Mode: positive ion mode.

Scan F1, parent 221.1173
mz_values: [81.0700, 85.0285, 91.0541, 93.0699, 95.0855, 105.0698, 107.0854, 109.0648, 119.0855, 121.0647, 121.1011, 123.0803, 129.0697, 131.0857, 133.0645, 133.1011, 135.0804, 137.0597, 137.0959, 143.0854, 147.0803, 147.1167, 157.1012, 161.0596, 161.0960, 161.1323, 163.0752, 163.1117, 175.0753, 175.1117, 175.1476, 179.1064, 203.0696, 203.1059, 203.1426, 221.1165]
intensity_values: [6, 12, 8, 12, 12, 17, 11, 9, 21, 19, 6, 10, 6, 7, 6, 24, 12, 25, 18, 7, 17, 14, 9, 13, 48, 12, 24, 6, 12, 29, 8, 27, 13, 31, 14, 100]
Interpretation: Level 3: related to the [M+H]+ ion of Eremofortin B, CC(C)=C1CC2(C)C(=CC1=O)C1OC1C(O)C2C, with -C2H4 (-28.0313 Da). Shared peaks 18, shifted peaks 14. Ion C13H17O3+, neutral C13H16O3. Treat the relationship as a lead only. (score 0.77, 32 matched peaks). tR 370 s.
Peak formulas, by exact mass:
- m/z 221.1165 precursor
- m/z 203.1059 C13H15O2+ loss of H2O
- m/z 179.1064 C11H15O2+ loss of C2H2O
- m/z 175.1117 C12H15O+ loss of CH2O2
- m/z 163.1117 C11H15O+ loss of C2H2O2
- m/z 163.0752 C10H11O2+ loss of C3H6O
- m/z 161.0960 C11H13O+ loss of C2H4O2
- m/z 161.0596 C10H9O2+ loss of C3H8O
- m/z 157.1012 C12H13+ loss of CH2O2 + H2O
- m/z 147.1167 C11H15+ loss of C2H2O3
- m/z 147.0803 C10H11O+ loss of C3H6O2
- m/z 143.0854 C11H11+ loss of C2H6O3
- m/z 137.0959 C9H13O+ loss of C4H4O2
- m/z 137.0597 C8H9O2+ loss of C5H8O
- m/z 133.0645 C9H9O+ loss of C4H8O2
- m/z 131.0857 C10H11+ loss of C3H6O3
- m/z 129.0697 C10H9+ loss of C3H8O3
- m/z 121.0647 C8H9O+
- m/z 119.0855 C9H11+
- m/z 109.0648 C7H9O+
- m/z 107.0854 C8H11+
- m/z 105.0698 C8H9+
- m/z 95.0855 C7H11+
- m/z 93.0699 C7H9+
- m/z 91.0541 C7H7+

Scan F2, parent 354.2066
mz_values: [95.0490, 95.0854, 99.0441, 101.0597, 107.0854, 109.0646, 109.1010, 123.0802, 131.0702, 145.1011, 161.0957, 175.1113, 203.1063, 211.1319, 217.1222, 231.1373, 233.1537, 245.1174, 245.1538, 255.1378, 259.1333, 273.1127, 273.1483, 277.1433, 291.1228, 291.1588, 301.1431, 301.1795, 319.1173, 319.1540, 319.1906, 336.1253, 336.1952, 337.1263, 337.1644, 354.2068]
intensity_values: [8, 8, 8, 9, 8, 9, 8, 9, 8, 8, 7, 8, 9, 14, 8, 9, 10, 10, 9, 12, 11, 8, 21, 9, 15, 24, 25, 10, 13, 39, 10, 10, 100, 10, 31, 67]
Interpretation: Composition C22H28NO3+; not identified further. Estimated probability 0.94. tR 372 s.
Peak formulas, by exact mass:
- m/z 354.2068 precursor
- m/z 336.1952 C22H26NO2+ loss of H2O
- m/z 301.1795 C19H25O3+ loss of C3H3N
- m/z 273.1483 C17H21O3+ loss of C5H7N
- m/z 259.1333 C16H19O3+ loss of C6H9N
- m/z 255.1378 C17H19O2+ loss of C5H9NO
- m/z 245.1538 C16H21O2+
- m/z 245.1174 C15H17O3+
- m/z 233.1537 C15H21O2+
- m/z 231.1373 C15H19O2+
- m/z 217.1222 C14H17O2+
- m/z 211.1319 C12H19O3+
- m/z 203.1063 C13H15O2+
- m/z 175.1113 C12H15O+
- m/z 161.0957 C11H13O+
- m/z 145.1011 C11H13+
- m/z 131.0702 C6H11O3+
- m/z 109.1010 C8H13+
- m/z 109.0646 C7H9O+
- m/z 107.0854 C8H11+
- m/z 101.0597 C5H9O2+
- m/z 99.0441 C5H7O2+
- m/z 95.0854 C7H11+
- m/z 95.0490 C6H7O+

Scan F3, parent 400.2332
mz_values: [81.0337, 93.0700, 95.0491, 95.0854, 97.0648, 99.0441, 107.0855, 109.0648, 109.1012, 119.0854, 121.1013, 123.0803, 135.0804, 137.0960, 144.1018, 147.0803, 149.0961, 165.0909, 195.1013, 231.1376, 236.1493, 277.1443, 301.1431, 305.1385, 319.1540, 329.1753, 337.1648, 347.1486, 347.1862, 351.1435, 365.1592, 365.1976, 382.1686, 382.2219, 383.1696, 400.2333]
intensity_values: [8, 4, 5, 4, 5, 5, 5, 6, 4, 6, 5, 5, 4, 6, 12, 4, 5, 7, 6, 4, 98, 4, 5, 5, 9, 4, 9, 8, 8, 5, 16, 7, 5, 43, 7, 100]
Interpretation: Best ion formula, uncertain: C20H34NO7+. Estimated probability 0.79. tR 373 s.
Peak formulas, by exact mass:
- m/z 400.2333 precursor
- m/z 382.2219 C20H32NO6+ loss of H2O
- m/z 347.1862 C20H27O5+ loss of 2 H2O + NH3
- m/z 337.1648 C18H25O6+ loss of C2H9NO
- m/z 329.1753 C20H25O4+ loss of H9NO3
- m/z 319.1540 C18H23O5+ loss of C2H11NO2
- m/z 305.1385 C17H21O5+ loss of C3H13NO2
- m/z 301.1431 C18H21O4+ loss of C2H13NO3
- m/z 236.1493 C10H22NO5+
- m/z 195.1013 C11H15O3+
- m/z 165.0909 C10H13O2+
- m/z 149.0961 C10H13O+
- m/z 147.0803 C10H11O+
- m/z 144.1018 C7H14NO2+
- m/z 137.0960 C9H13O+
- m/z 119.0854 C9H11+
- m/z 109.1012 C8H13+
- m/z 109.0648 C7H9O+
- m/z 107.0855 C8H11+
- m/z 99.0441 C5H7O2+
- m/z 97.0648 C6H9O+
- m/z 95.0854 C7H11+
- m/z 95.0491 C6H7O+
- m/z 93.0700 C7H9+
- m/z 81.0337 C5H5O+

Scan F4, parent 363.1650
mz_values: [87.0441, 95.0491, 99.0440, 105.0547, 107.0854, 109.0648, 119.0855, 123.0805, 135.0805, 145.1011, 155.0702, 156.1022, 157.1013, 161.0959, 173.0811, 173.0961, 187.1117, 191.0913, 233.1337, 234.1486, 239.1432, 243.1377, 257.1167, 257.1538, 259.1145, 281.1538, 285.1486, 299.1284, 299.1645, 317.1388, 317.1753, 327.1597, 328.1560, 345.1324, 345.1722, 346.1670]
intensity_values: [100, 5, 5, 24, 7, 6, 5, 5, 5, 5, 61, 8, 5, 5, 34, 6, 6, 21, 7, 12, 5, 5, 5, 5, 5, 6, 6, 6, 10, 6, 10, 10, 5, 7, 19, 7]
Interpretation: C16H27O9+; most likely C16H26O9 as [M+H]+. No structure assigned. Likely class: Carboxylic acids and derivatives. Estimated probability 0.96. tR 375 s.
Peak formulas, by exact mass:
- m/z 191.0913 C8H15O5+
- m/z 187.1117 C13H15O+
- m/z 173.0961 C12H13O+
- m/z 173.0811 C8H13O4+
- m/z 161.0959 C11H13O+
- m/z 157.1013 C12H13+
- m/z 155.0702 C8H11O3+
- m/z 145.1011 C11H13+
- m/z 119.0855 C9H11+
- m/z 109.0648 C7H9O+
- m/z 107.0854 C8H11+
- m/z 105.0547 C4H9O3+
- m/z 99.0440 C5H7O2+
- m/z 95.0491 C6H7O+
- m/z 87.0441 C4H7O2+
Chance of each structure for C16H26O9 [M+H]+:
- CC(O)CC(=O)OC(C)CC(=O)OC(C)CC(=O)OC(C)CC(=O)O: 0.50
- other: 0.50

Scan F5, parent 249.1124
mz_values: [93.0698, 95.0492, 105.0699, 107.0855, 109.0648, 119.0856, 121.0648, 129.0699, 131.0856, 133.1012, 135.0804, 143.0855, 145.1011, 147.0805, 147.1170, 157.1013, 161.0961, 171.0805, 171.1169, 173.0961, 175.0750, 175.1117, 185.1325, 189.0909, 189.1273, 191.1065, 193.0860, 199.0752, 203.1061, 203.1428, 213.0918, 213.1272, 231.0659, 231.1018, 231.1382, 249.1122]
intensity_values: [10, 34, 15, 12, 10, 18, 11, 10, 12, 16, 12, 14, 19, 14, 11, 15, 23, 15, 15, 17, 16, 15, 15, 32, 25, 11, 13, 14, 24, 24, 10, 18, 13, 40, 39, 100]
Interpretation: Composition C14H17O4+; not identified further. Estimated probability 1.00. tR 384 s.
Peak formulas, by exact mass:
- m/z 249.1122 precursor
- m/z 231.1018 C14H15O3+ loss of H2O
- m/z 213.0918 C14H13O2+ loss of 2 H2O
- m/z 203.1061 C13H15O2+ loss of CH2O2
- m/z 199.0752 C13H11O2+ loss of CH6O2
- m/z 193.0860 C11H13O3+ loss of C3H4O
- m/z 191.1065 C12H15O2+ loss of C2H2O2
- m/z 189.0909 C12H13O2+ loss of C2H4O2
- m/z 175.1117 C12H15O+ loss of C2H2O3
- m/z 175.0750 C11H11O2+ loss of C3H6O2
- m/z 173.0961 C12H13O+ loss of C2H4O3
- m/z 171.1169 C13H15+ loss of CH2O4
- m/z 171.0805 C12H11O+ loss of C2H6O3
- m/z 161.0961 C11H13O+ loss of C3H4O3
- m/z 157.1013 C12H13+ loss of C2H4O4
- m/z 147.1170 C11H15+
- m/z 147.0805 C10H11O+
- m/z 145.1011 C11H13+
- m/z 143.0855 C11H11+
- m/z 131.0856 C10H11+
- m/z 129.0699 C10H9+
- m/z 121.0648 C8H9O+
- m/z 119.0856 C9H11+
- m/z 109.0648 C7H9O+
- m/z 107.0855 C8H11+
- m/z 105.0699 C8H9+
- m/z 95.0492 C6H7O+
- m/z 93.0698 C7H9+

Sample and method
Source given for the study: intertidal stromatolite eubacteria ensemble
Mass spectrometer: Q Exactive
Preparation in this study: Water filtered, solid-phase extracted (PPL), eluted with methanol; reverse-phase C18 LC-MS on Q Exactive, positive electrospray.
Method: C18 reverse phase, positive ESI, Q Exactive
Material: pool water (dissolved organic matter)
Extract: methanol (100%)
Site: S6
Setting: stromatolite barrage pool
Dataset: South African (Nov 2018) stromatolites Dissolved Organic Matter analysis of Schoenmakerskop barrage pool
MassIVE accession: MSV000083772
